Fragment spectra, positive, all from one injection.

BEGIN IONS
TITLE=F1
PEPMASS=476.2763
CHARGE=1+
55.055 6 C4H7+
57.034 5 C3H5O+
67.054 21 C5H7+
69.070 7 C5H9+
79.054 8 C6H7+
81.070 22 C6H9+
83.085 4
91.054 3
93.070 14 C7H9+
95.085 24 C7H11+
105.070 3
107.085 8 C8H11+
109.101 10 C8H13+
119.085 4 C9H11+
121.101 9 C9H13+
123.117 3
131.085 3
133.101 4 C10H13+
135.117 4 C10H15+
145.101 2
147.117 2
149.133 3
304.263 3
335.257 100 C21H35O3+
336.261 9
END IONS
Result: Fragments are those of a lysophosphatidylethanolamine. Mass fits LPE 18:3, C23H42NO7P, as [M+H]+. Eluted at 5.6 min.

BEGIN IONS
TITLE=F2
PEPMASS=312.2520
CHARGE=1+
55.055 14 C4H7+
67.054 23 C5H7+
69.070 19 C5H9+
71.086 12 C5H11+
79.054 14 C6H7+
81.070 27 C6H9+
83.086 19 C6H11+
93.070 22 C7H9+
95.085 30 C7H11+
97.101 13 C7H13+
99.080 9 C6H11O+
105.070 9 C8H9+
107.085 16 C8H11+
109.101 14 C8H13+
111.080 10 C7H11O+
119.085 12 C9H11+
121.101 17 C9H13+
125.096 12 C8H13O+
133.101 13 C10H13+
135.117 15 C10H15+
147.117 8 C11H15+
165.127 8 C11H17O+
274.216 9
277.214 12
292.227 24
293.209 12
294.242 100 C18H32NO2+ (H2O lost)
312.254 22 C18H34NO3+ precursor
END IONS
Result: Likely formula C18H33NO3 ([M+H]+, ion C18H34NO3+). Estimated probability 0.72. Eluted at 5.6 min.

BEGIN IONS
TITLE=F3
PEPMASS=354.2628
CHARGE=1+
67.054 67 C5H7+
69.070 15 C5H9+
79.054 28 C6H7+
81.070 92 C6H9+
91.054 15 C7H7+
93.070 49 C7H9+
95.085 80 C7H11+
100.112 15
105.070 17 C8H9+
107.085 49 C8H11+
109.101 49 C8H13+
119.085 18 C9H11+
121.101 49 C9H13+
123.117 29 C9H15+
131.085 29 C10H11+
133.101 19 C10H13+
135.117 49 C10H15+
145.101 23 C11H13+
147.117 18 C11H15+
149.132 41 C11H17+
159.117 25 C12H15+
161.132 16 C12H17+
163.148 22 C12H19+
173.132 28 C13H17+
187.148 16 C14H19+
243.210 28 C18H27+
261.221 100 C18H29O+ (C2H7NO3 lost)
262.224 31
END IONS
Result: Likely formula C20H32O4 ([M+NH4]+, ion C20H36NO4+). Estimated probability 0.96. Eluted at 5.6 min.

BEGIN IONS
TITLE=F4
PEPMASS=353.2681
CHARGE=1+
67.054 51 C5H7+
69.070 11 C5H9+
79.054 20 C6H7+
81.070 75 C6H9+
91.054 11 C7H7+
93.070 41 C7H9+
95.085 64 C7H11+
105.070 12 C8H9+
107.085 36 C8H11+
109.101 41 C8H13+
119.085 18 C9H11+
121.101 40 C9H13+
123.117 26 C9H15+
131.085 21 C10H11+
133.101 18 C10H13+
135.117 39 C10H15+
137.132 11 C10H17+
145.101 19 C11H13+
147.117 17 C11H15+
149.132 30 C11H17+
159.117 24 C12H15+
161.132 15 C12H17+
163.148 21 C12H19+
173.132 26 C13H17+
187.148 15 C14H19+
243.210 24 C18H27+
261.221 100 C18H29O+ (C3H8O3 lost)
353.268 18 C21H37O4+ precursor
END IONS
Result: Composition C21H37O4+; not identified further. Likely class: Fatty Acyls. Estimated probability 1.00. Eluted at 5.6 min.

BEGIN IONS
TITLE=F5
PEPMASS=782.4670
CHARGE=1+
73.029 14
81.070 23 C6H9+
95.085 48 C7H11+
97.028 13 C5H5O2+
107.085 18 C8H11+
109.101 44 C8H13+
119.085 13 C9H11+
121.101 30 C9H13+
123.117 23 C9H15+
133.101 13 C10H13+
135.117 30 C10H15+
137.132 16 C10H17+
141.018 16 C6H5O4+
147.116 12 C11H15+
149.132 46 C11H17+
163.148 12 C12H19+
177.164 12 C13H21+
189.163 46 C14H21+
191.179 100 C14H23+
201.163 63 C15H21+
203.179 78 C15H23+
205.195 76 C15H25+
215.179 16 C16H23+
217.195 20 C16H25+
247.169 37 C16H23O2+
261.185 15 C17H25O2+
393.351 19 C29H45+
439.356 89 C30H47O2+
END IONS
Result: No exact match. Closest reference: Zingibroside R1, CC1(C)CCC2(C(=O)O)CCC3(C)C(=CCC4C5(C)CCC(OC6OC(C(=O)O)C(O)C(O)C6OC6OC(CO)C(O)C(O)C6O)C(C)(C)C5CCC43C)C2C1 ([M+NH4]+ 812.4791), shifted by -30.0106 (-CH2O). Ion C41H68NO13+, neutral C41H64O13. The formula is firmer than the structure. Eluted at 5.7 min.

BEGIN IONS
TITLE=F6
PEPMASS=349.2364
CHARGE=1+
57.034 34 C3H5O+
67.054 18 C5H7+
69.070 7 C5H9+
79.054 11 C6H7+
81.070 21 C6H9+
85.065 9 C5H9O+
91.054 26 C7H7+
93.070 26 C7H9+
95.085 21 C7H11+
99.044 7 C5H7O2+
105.070 24 C8H9+
107.085 18 C8H11+
109.065 9 C7H9O+
109.101 7 C8H13+
117.070 11 C9H9+
119.085 25 C9H11+
121.101 14 C9H13+
131.085 20 C10H11+
133.101 21 C10H13+
135.117 10 C10H15+
145.101 15 C11H13+
147.117 10 C11H15+
149.096 6 C10H13O+
159.117 10 C12H15+
173.133 6 C13H17+
219.174 100 C15H23O+
275.200 13 C18H27O2+ (C3H6O2 lost)
349.237 16 C21H33O4+ precursor
END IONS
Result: Composition C21H33O4+; not identified further. Estimated probability 0.98. Eluted at 5.7 min.

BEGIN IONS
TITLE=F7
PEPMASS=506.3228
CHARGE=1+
60.081 6 C3H10N+
81.070 2
86.096 20 C5H12N+
104.107 90 C5H14NO+
125.000 7 C2H6O4P+
184.073 100 C5H15NO4P+
185.076 2
488.312 5 C25H47NO6P+ (H2O lost)
506.323 9 C25H49NO7P+ precursor
END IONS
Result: Lipid: LPC 17:2 (C25H48NO7P, [M+H]+). Eluted at 5.8 min.

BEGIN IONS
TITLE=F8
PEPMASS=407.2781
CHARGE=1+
67.054 22 C5H7+
69.034 17 C4H5O+
69.070 56 C5H9+
79.054 15 C6H7+
81.034 16 C5H5O+
81.070 100 C6H9+
83.049 22 C5H7O+
91.054 18 C7H7+
93.070 62 C7H9+
95.085 81 C7H11+
105.070 23 C8H9+
107.085 60 C8H11+
109.065 16 C7H9O+
109.101 50 C8H13+
119.085 53 C9H11+
121.101 57 C9H13+
125.096 16 C8H13O+
131.085 46 C10H11+
133.101 48 C10H13+
135.117 16 C10H15+
143.085 21 C11H11+
145.101 40 C11H13+
147.116 20 C11H15+
165.126 16 C11H17O+
173.132 17 C13H17+
185.132 25 C14H17+
371.254 41
389.269 74 C24H37O4+ (H2O lost)
END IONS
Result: Formula only (level 4): ion C24H39O5+; adduct uncertain. Eluted at 5.8 min.

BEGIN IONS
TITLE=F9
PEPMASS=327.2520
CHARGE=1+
55.055 8 C4H7+
57.070 100 C4H9+
67.055 21 C5H7+
69.070 11 C5H9+
71.086 5 C5H11+
79.054 9 C6H7+
81.070 28 C6H9+
83.086 12 C6H11+
85.101 10 C6H13+
91.054 11 C7H7+
93.070 19 C7H9+
95.085 21 C7H11+
97.101 9 C7H13+
105.070 8 C8H9+
107.085 12 C8H11+
109.101 30 C8H13+
113.096 14 C7H13O+
121.101 4 C9H13+
123.080 8 C8H11O+
123.117 16 C9H15+
127.112 53 C8H15O+
133.101 14 C10H13+
135.080 11 C9H11O+
151.111 10 C10H15O+
179.143 8 C12H19O+
183.137 11 C11H19O2+
277.216 8
295.226 9
END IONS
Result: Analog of FA 18:2;O; mass difference +30.0106, +CH2O. So [M+H]+ of C19H34O4. The scaffold is a hypothesis. Eluted at 5.8 min.

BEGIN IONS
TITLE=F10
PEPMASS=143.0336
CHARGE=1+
55.018 2 C3H3O+ (C3H4O3 lost)
55.055 2 C4H7+ (C2O4 lost)
56.965 3
59.931 1
60.958 2
69.034 9 C4H5O+ (C2H2O3 lost)
69.070 1
70.013 4
72.937 2
73.029 6 C3H5O2+ (C3H2O2 lost)
79.018 24 C5H3O+ (CH2O2 + H2O lost)
83.086 2
84.044 1
84.960 9
85.028 4 C4H5O2+ (C2H2O2 lost)
88.023 15
97.008 3
97.028 13 C5H5O2+ (CH2O2 lost)
97.101 2
98.096 1
102.970 2
118.967 6
120.024 7
120.964 1
125.023 21 C6H5O3+ (H2O lost)
128.062 6
141.070 2
143.034 100 C6H7O4+ precursor
END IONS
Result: Composition C6H7O4+; not identified further. Estimated probability 1.00. Eluted at 5.8 min.
Possible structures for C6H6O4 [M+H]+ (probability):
- O=c1cc(O)oc(CO)c1, p=0.04
- O=c1ccoc(CO)c1O, p=0.04
- 3-hydroxy-5-(hydroxymethyl)pyran-4-one, O=c1c(O)cocc1CO, p=0.03
- none of these, p=0.89

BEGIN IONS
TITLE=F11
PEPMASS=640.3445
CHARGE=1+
67.055 14 C5H7+
69.070 9 C5H9+
79.054 8 C6H7+
81.070 17 C6H9+
83.086 6 C6H11+
91.054 5 C7H7+
93.070 8 C7H9+
95.049 5 C6H7O+
95.085 16 C7H11+
106.065 11 C7H8N+
107.085 5 C8H11+
109.101 7 C8H13+
121.101 6 C9H13+
122.060 41 C7H8NO+
124.076 5 C7H10NO+
134.060 8 C8H8NO+
140.070 30 C7H10NO2+
152.070 23 C8H10NO2+
170.081 16 C8H12NO3+
188.092 77 C8H14NO4+
206.102 10 C8H16NO5+
220.037 21 C7H11NO5P+
276.062 5 C10H15NO6P+
294.072 4 C10H17NO7P+
337.273 100 C21H37O3+
338.277 10
538.292 13 C28H45NO7P+
556.302 16 C28H47NO8P+ (CH8O4 lost)
END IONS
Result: Likely formula C29H54NO12P ([M+H]+, ion C29H55NO12P+). Estimated probability 0.92. Eluted at 5.8 min.
Possible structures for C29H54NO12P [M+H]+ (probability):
- CCCCCC=CCC=CCCCCCCCC(=O)OCC(O)COP(=O)(O)OCCNCC1(O)OCC(O)C(O)C1O, p=0.39
- CCCCCC=CCC=CCCCCCCCC(=O)OC(CO)COP(=O)(O)OCCNCC1(O)OCC(O)C(O)C1O, p=0.27
- Hexosyl LPE 18:2, CCCCCC=CCC=CCCCCCCCC(=O)OC(CO)COP(=O)(O)OCCNC1OC(CO)C(O)C(O)C1O, p=0.06
- none of these, p=0.28

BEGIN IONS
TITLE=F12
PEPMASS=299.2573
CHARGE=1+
55.055 12 C4H7+
57.070 100 C4H9+
58.074 12
67.054 46 C5H7+
69.070 43 C5H9+
71.086 40 C5H11+
81.070 87 C6H9+
83.086 23 C6H11+
93.070 33 C7H9+
95.085 69 C7H11+
97.101 38 C7H13+
107.085 30 C8H11+
109.101 54 C8H13+
119.085 14 C9H11+
121.101 36 C9H13+
123.117 23 C9H15+
127.111 43 C8H15O+
128.115 32
133.101 23 C10H13+
135.116 26 C10H15+
137.096 11 C9H13O+
139.111 11 C9H15O+
141.127 12 C9H17O+
147.117 13 C11H15+
161.132 12 C12H17+
280.233 33
281.192 18
282.279 13
END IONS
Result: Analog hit: FA 18:2;O | [M+H]+ | delta +2.0157 | +H2. Likely C18H34O3, observed as [M+H]+. The link is tentative. Eluted at 5.9 min.

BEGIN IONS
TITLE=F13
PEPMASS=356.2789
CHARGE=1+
55.055 10 C4H7+
57.070 32 C4H9+
60.045 19
67.055 54 C5H7+
69.070 32 C5H9+
79.054 17 C6H7+
81.070 73 C6H9+
83.086 10 C6H11+
93.070 30 C7H9+
95.085 62 C7H11+
96.089 12
105.070 20 C8H9+
107.085 29 C8H11+
109.101 43 C8H13+
122.104 10
123.116 11 C9H15+
127.111 12 C8H15O+
128.143 19
135.116 24 C10H15+
147.117 10 C11H15+
149.133 11 C11H17+
154.123 45 C9H16NO+
169.122 30 C10H17O2+
172.133 28 C9H18NO2+
261.220 18 C18H29O+ (C2H9NO3 lost)
263.228 21
279.230 29 C18H31O2+ (C2H7NO2 lost)
356.280 100 C20H38NO4+ precursor
END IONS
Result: Composition C20H38NO4+; not identified further. Estimated probability 0.99. Eluted at 5.9 min.

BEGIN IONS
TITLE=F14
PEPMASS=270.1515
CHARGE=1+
57.070 2
61.011 17 C2H5S+
67.054 4 C5H7+
71.086 2
81.070 5 C6H9+
87.026 9 C4H7S+
93.070 4 C7H9+
95.085 3
106.065 6 C7H8N+
107.085 2
120.081 16 C8H10N+
133.032 70 C5H9O2S+
138.127 9 C9H16N+
152.070 15 C8H10NO2+
176.143 48 C12H18N+ (C2H6O2S lost)
177.147 4
196.133 11 C11H18NO2+ (C3H6S lost)
209.190 3
222.149 16 C13H20NO2+ (CH4S lost)
224.146 6 C13H22NS+ (CH2O2 lost)
270.152 100 C14H24NO2S+ precursor
END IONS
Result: Likely formula C14H23NO2S ([M+H]+, ion C14H24NO2S+). Likely class: Carboxylic acids and derivatives. Estimated probability 0.78. Eluted at 6.0 min.

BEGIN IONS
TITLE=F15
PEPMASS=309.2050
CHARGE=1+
55.055 9 C4H7+
67.055 14 C5H7+
69.070 15 C5H9+
71.086 11
79.054 13 C6H7+
81.070 34 C6H9+
83.086 11 C6H11+
85.065 10 C5H9O+
91.054 11 C7H7+
93.070 17 C7H9+
95.049 10 C6H7O+
95.086 21 C7H11+
99.080 20 C6H11O+
105.070 8 C8H9+
107.085 14 C8H11+
109.065 13 C7H9O+
109.101 11 C8H13+
119.085 10 C9H11+
121.101 12 C9H13+
123.080 9 C8H11O+
135.117 9 C10H15+
167.106 11 C10H15O2+
193.122 18
245.189 11 C17H25O+ (CH2O2 + H2O lost)
263.202 12
273.184 12 C18H25O2+ (2 H2O lost)
291.195 100 C18H27O3+ (H2O lost)
309.205 20 C18H29O4+ precursor
END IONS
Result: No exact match. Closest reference: FA 18:2;O3 ([M+H-2H2O]+ 293.2111), shifted by +15.9949 (+O). Ion formula C18H29O4+. Most simply an extra oxygen (hydroxylated or oxidized form), position undetermined. The scaffold is a hypothesis. Eluted at 6.0 min.

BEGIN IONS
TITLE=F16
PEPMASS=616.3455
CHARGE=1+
57.070 4 C4H9+
71.086 4 C5H11+
76.950 2
81.070 3
83.085 4
85.101 3
87.895 2
95.085 6 C7H11+
104.106 3
109.101 4
122.060 27 C7H8NO+
140.070 16 C7H10NO2+
152.071 14 C8H10NO2+
170.081 6 C8H12NO3+
188.092 44 C8H14NO4+
206.101 4
219.077 3
220.037 10 C7H11NO5P+
313.273 100 C19H37O3+
314.276 11
477.194 3
479.127 3
514.293 10 C26H45NO7P+
521.271 3
532.303 15 C26H47NO8P+ (CH8O4 lost)
END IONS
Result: Likely formula C27H54NO12P ([M+H]+, ion C27H55NO12P+). Estimated probability 0.93. Eluted at 6.0 min.
Possible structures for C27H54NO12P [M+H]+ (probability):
- CCCCCCCCCCCCCCCC(=O)OCC(O)COP(=O)(O)OCCNCC1(O)OCC(O)C(O)C1O, p=0.24
- CCCCCCCCCCCCCCCC(=O)OC(CO)COP(=O)(O)OCCNCC1(O)OCC(O)C(O)C1O, p=0.09
- none of these, p=0.67

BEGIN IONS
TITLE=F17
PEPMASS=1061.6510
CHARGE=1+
86.096 15 C5H12N+
104.107 100 C5H14NO+
105.110 2
146.982 12 C2H5NaO4P+
337.273 2
483.248 22
484.251 2
542.321 16
543.323 2
END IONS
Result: Composition C52H100N2NaO14P2+; not identified further. Likely class: Glycerophospholipids. Estimated probability 0.91. Eluted at 6.0 min.

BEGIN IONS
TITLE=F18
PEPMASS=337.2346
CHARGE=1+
55.055 13 C4H7+
57.034 10 C3H5O+
57.070 5 C4H9+
67.055 28 C5H7+
69.070 21 C5H9+
79.054 6 C6H7+
81.070 37 C6H9+
83.086 16 C6H11+
91.054 4 C7H7+
93.070 11 C7H9+
95.085 38 C7H11+
97.065 3 C6H9O+
97.101 10 C7H13+
105.070 5 C8H9+
107.085 7 C8H11+
109.101 17 C8H13+
119.085 6 C9H11+
121.101 7 C9H13+
123.117 7 C9H15+
133.101 7 C10H13+
135.117 6 C10H15+
137.132 3 C10H17+
147.116 4 C11H15+
149.133 4 C11H17+
161.132 3 C12H17+
245.226 3 C18H29+ (H5NaO4 lost)
263.237 5 C18H31O+ (H3NaO3 lost)
337.234 100 C18H34NaO4+ precursor
END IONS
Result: Tentative composition C18H34NaO4+. Estimated probability 0.53. Eluted at 6.1 min.

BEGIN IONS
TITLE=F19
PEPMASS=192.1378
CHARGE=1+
67.054 23 C5H7+
69.070 9 C5H9+
79.054 14 C6H7+
80.050 33 C5H6N+
81.033 12 C5H5O+
81.070 29 C6H9+
91.054 23 C7H7+
93.070 34 C7H9+ (C5H9NO lost)
95.049 23 C6H7O+ (C6H11N lost)
95.085 25 C7H11+ (C5H7NO lost)
105.070 21 C8H9+ (C4H9NO lost)
107.049 10 C7H7O+ (C5H11N lost)
107.085 26 C8H11+ (C4H7NO lost)
109.101 22 C8H13+ (C4H5NO lost)
119.085 14 C9H11+ (C3H7NO lost)
121.101 14 C9H13+ (C3H5NO lost)
129.069 9 C10H9+ (C2H9NO lost)
131.085 10 C10H11+ (C2H7NO lost)
133.065 13 C9H9O+ (C3H9N lost)
133.101 29 C10H13+ (C2H5NO lost)
135.080 8 C9H11O+ (C3H7N lost)
135.117 34 C10H15+ (C2H3NO lost)
145.100 13 C11H13+ (CH5NO lost)
147.116 10 C11H15+ (CH3NO lost)
149.096 9 C10H13O+ (C2H5N lost)
173.132 32
175.111 8 C12H15O+ (NH3 lost)
192.137 100 C12H18NO+ precursor
END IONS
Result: Composition C12H18NO+; not identified further. Estimated probability 0.98. Eluted at 6.1 min.

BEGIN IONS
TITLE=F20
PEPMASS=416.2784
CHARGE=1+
57.070 8 C4H9+
67.054 22 C5H7+
69.070 9 C5H9+
71.086 5 C5H11+
81.070 12 C6H9+
93.070 9 C7H9+
95.085 20 C7H11+
97.101 10 C7H13+
105.070 6 C8H9+
107.086 7 C8H11+
119.085 6 C9H11+
123.045 5
125.096 8 C8H13O+
135.180 5
140.070 12 C7H10NO2+
149.132 8 C11H17+
155.010 9
184.072 7
213.127 7 C15H17O+
255.064 8
261.220 7 C18H29O+
269.190 10 C19H25O+
271.835 5
363.233 8 C25H31O2+ (2 H2O + NH3 lost)
380.259 100 C25H34NO2+ (2 H2O lost)
392.808 5
398.267 27
416.278 31 C25H38NO4+ precursor
END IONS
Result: Composition C25H38NO4+; not identified further. Estimated probability 0.98. Eluted at 6.2 min.
Possible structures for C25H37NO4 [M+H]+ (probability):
- CC=C(C)C1C=CC2CC(C)CC(C)C2C1C(O)=C1C(=O)NC(CC(C)(C)O)C1=O, p=0.07
- Phomacin C, CC1=CC2C=C(C)C(C)C3C(CC(C)C)NC(=O)C23C(=O)C=CC(O)CC(CO)C1, p=0.04
- none of these, p=0.89

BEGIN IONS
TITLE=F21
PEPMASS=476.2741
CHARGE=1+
57.070 4 C4H9+
61.889 3
71.086 5 C5H11+
81.070 5 C6H9+
93.070 3
95.085 11 C7H11+
97.101 4 C7H13+
120.966 7
160.084 4
164.007 6 C2H8NNaO4P+
195.002 12 C3H9NaO6P+
313.273 34 C19H37O3+
353.267 5
414.671 3
415.221 27 C19H37NaO6P+ (C2H7NO lost)
433.232 100 C19H39NaO7P+ (C2H5N lost)
434.234 5
465.210 3
476.274 19 C21H44NNaO7P+ precursor
END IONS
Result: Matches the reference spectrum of LPE 16:0: C21H44NO7P, ion [M+Na]+. Eluted at 6.2 min.

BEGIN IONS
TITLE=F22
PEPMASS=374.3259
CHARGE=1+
56.050 8 C3H6N+
57.070 6 C4H9+
58.065 18 C3H8N+
69.070 17 C5H9+
70.065 5 C4H8N+
74.060 17 C3H8NO+
79.054 6 C6H7+
81.070 21 C6H9+
83.086 16 C6H11+
86.060 76 C4H8NO+
90.055 48 C3H8NO2+
93.070 5 C7H9+
95.085 22 C7H11+
97.101 15 C7H13+
102.055 34 C4H8NO2+
132.065 100 C5H10NO3+
280.299 21 C19H38N+ (C2H6O4 lost)
282.315 26 C19H40N+ (C2H4O4 lost)
284.294 5 C18H38NO+ (C3H6O3 lost)
292.298 5
310.309 41 C20H40NO+ (CH2O2 + H2O lost)
326.305 21 C20H40NO2+ (CH4O2 lost)
328.321 27 C20H42NO2+ (CH2O2 lost)
333.146 45
338.305 17 C21H40NO2+ (2 H2O lost)
351.184 9
356.315 99 C21H42NO3+ (H2O lost)
374.326 71 C21H44NO4+ precursor
END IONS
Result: Likely formula C21H43NO4 ([M+H]+, ion C21H44NO4+). Likely class: Carboxylic acids and derivatives. Estimated probability 0.97. Eluted at 6.2 min.
Possible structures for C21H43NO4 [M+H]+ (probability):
- CCCCCCCCCCCCCCCC(O)C(CO)NC(C)C(=O)O (in silico), p=0.20
- none of these, p=0.80

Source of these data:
Source given for the study: C57BL/6N
MS platform: Q Exactive
This injection: time: necropsy; extract: methanol-water (1:1); method: C18 reverse phase, positive mode, Q Exactive; latitude and longitude as deposited: 42.06 N, 87.67 W; material: control food
Project: ONR Primary - Stool
